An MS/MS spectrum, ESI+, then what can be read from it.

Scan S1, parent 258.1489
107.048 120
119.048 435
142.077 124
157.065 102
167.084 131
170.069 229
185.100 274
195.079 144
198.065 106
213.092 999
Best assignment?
Ion formula C16H20NO2+; adduct and structure open. Retention time: 181 s.
Annotated peaks: 119.048 = C8H7O+ (C8H13NO lost); 142.077 = C11H10+•; 157.065 = C11H9O+ (C5H11NO lost); 213.092 = C14H13O2+ (C2H7N lost)

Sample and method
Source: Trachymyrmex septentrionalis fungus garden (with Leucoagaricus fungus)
Instrument: maXis
Run details: method: UPLC C18 reversed phase, maXis Q-TOF, ESI positive; health: healthy; material: fungus garden; latitude and longitude as deposited: 40.89 N, 72.82 W; setting: New York (colony collection site); extract: dichloromethane-methanol 2:1
Project: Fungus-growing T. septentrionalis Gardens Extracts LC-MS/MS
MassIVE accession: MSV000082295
